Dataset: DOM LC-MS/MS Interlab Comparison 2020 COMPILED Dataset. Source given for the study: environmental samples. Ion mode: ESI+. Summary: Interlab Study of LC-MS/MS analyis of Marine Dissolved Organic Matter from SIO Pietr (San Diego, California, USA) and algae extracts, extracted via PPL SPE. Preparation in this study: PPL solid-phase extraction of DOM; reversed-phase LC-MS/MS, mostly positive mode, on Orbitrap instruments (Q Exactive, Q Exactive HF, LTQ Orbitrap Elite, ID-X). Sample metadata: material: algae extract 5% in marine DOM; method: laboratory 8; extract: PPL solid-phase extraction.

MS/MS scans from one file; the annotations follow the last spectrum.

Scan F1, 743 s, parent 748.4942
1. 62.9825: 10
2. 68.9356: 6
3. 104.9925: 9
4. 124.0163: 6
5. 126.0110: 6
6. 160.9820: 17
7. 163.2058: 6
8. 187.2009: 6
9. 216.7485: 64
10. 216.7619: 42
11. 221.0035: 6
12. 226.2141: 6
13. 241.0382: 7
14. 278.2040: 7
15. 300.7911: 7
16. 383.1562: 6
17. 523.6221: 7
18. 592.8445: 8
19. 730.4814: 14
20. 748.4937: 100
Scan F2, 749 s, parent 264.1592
1. 51.9024: 3
2. 61.0273: 3
3. 63.9529: 4
4. 83.0861: 5 C6H11+
5. 91.0547: 7 C7H7+
6. 98.0968: 5 C6H12N+
7. 100.1124: 45 C6H14N+
8. 119.0493: 46 C8H7O+
9. 127.1566: 4
10. 134.8931: 3
11. 137.0597: 83 C8H9O2+
12. 165.0545: 100 C9H9O3+ loss of C6H13N
13. 170.0021: 3
14. 218.1535: 25 C14H20NO+ loss of CH2O2
15. 219.1744: 5
16. 220.7954: 6
17. 220.8062: 28
18. 264.1588: 27 precursor
Scan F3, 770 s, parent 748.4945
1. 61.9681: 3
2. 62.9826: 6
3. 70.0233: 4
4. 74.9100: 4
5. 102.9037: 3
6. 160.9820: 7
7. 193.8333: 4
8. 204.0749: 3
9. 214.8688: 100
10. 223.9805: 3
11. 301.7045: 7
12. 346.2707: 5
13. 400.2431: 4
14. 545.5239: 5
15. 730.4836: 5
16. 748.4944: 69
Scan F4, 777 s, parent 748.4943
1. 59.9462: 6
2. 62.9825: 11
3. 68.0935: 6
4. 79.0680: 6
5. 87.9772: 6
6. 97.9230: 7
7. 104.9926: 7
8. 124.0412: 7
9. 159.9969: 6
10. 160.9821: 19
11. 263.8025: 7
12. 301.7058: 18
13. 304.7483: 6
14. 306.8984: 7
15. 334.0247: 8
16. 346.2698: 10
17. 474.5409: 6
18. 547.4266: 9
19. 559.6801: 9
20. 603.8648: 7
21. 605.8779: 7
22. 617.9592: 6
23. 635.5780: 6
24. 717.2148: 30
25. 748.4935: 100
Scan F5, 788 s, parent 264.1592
1. 50.0786: 4
2. 55.0482: 4
3. 59.0182: 4
4. 91.0547: 7 C7H7+
5. 100.1125: 56 C6H14N+
6. 119.0494: 51 C8H7O+
7. 137.0598: 73 C8H9O2+
8. 165.0547: 100 C9H9O3+ loss of C6H13N
9. 181.1753: 4
10. 218.1536: 30 C14H20NO+ loss of CH2O2
11. 219.1753: 4
12. 264.1586: 24 precursor
Scan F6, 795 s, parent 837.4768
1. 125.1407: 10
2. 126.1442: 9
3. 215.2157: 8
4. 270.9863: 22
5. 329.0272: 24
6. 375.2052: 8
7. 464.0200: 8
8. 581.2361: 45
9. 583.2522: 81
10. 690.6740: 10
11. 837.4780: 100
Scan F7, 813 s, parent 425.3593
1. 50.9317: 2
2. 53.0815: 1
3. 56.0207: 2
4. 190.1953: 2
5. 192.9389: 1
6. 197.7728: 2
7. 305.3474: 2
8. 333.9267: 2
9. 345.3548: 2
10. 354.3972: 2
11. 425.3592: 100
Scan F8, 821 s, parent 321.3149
1. 55.0550: 7 C4H7+
2. 57.0706: 9 C4H9+
3. 67.0549: 9 C5H7+
4. 69.0706: 18 C5H9+
5. 71.0496: 1 C4H7O+
6. 71.0861: 5 C5H11+
7. 79.0546: 1 C6H7+
8. 81.0705: 16 C6H9+
9. 83.0861: 22 C6H11+
10. 85.0653: 2 C5H9O+
11. 85.1017: 3 C6H13+
12. 93.0703: 2 C7H9+
13. 95.0859: 19 C7H11+
14. 97.0653: 2 C6H9O+
15. 97.1016: 19 C7H13+
16. 99.0807: 3 C6H11O+
17. 107.0858: 4 C8H11+
18. 109.1015: 15 C8H13+
19. 111.0808: 2 C7H11O+
20. 111.1171: 11 C8H15+
21. 121.1015: 7 C9H13+
22. 123.1170: 7 C9H15+
23. 125.1326: 3 C9H17+
24. 135.1169: 9 C10H15+
25. 137.1325: 3 C10H17+
26. 146.0516: 1
27. 149.1325: 6 C11H17+
28. 151.1480: 2 C11H19+
29. 163.1482: 3 C12H19+
30. 165.1640: 1 C12H21+
31. 218.0047: 1
32. 233.2258: 2
33. 261.0196: 1
34. 303.3043: 17 C22H39+ loss of H2O
35. 321.3149: 100 precursor
Scan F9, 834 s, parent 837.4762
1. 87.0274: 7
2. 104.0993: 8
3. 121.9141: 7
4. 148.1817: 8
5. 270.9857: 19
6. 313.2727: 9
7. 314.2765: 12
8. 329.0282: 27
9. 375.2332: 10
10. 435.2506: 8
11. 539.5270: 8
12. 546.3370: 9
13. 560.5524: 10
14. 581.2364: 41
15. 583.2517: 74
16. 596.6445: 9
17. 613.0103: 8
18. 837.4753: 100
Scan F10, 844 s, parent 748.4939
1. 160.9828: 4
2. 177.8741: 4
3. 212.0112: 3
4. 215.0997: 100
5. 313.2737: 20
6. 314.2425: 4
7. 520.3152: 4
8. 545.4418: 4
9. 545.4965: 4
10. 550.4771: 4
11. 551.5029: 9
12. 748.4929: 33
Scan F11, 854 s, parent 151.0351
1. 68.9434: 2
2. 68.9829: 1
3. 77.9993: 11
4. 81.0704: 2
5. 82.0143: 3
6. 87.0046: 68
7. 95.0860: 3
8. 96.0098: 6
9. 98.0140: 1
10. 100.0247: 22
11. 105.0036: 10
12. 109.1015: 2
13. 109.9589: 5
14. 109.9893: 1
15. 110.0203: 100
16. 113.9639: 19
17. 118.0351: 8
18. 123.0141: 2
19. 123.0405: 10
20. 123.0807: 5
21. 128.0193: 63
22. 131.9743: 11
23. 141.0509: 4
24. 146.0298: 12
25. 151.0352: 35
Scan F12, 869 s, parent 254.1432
1. 83.0608: 3
2. 91.0329: 3
3. 95.0859: 3
4. 198.0807: 96 C7H12N5S+ loss of C4H8
5. 213.0927: 3
6. 231.9913: 3
7. 254.1431: 100 precursor

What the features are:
F1 (748.4942): Unknown.
F2 (264.1592): C15H22NO3+; most likely C15H21NO3 as [M+H]+. No structure assigned.
Structure candidates for C15H21NO3 [M+H]+, most likely first: 2-(cyclohexylamino)-2-(4-hydroxyphenyl)propanoic acid, CC(NC1CCCCC1)(C(=O)O)c1ccc(O)cc1: 0.21; something else: 0.79
F3 (748.4945): Not annotated.
F4 (748.4943): Unassigned.
F5 (264.1592): C15H22NO3+; most likely C15H21NO3 as [M+H]+. No structure assigned. Likely class: Carboxylic acids and derivatives. Confidence 0.99.
Structure candidates for C15H21NO3 [M+H]+, most likely first: 2-(cyclohexylamino)-2-(4-hydroxyphenyl)propanoic acid, CC(NC1CCCCC1)(C(=O)O)c1ccc(O)cc1: 0.21; something else: 0.79
F6 (837.4768): Unassigned.
F7 (425.3593): Unknown.
F8 (321.3149): The ion is C22H41O+.
F9 (837.4762): No confident match or formula.
F10 (748.4939): No annotation.
F11 (151.0351): No confident match or formula.
F12 (254.1432): Irgarol, CSc1nc(NC2CC2)nc(NC(C)(C)C)n1 or a close isomer (C11H19N5S, [M+H]+). Likely class: Triazines.
Structure candidates for C11H19N5S [M+H]+, most likely first: Irgarol, CSc1nc(NC2CC2)nc(NC(C)(C)C)n1: 0.46; something else: 0.54
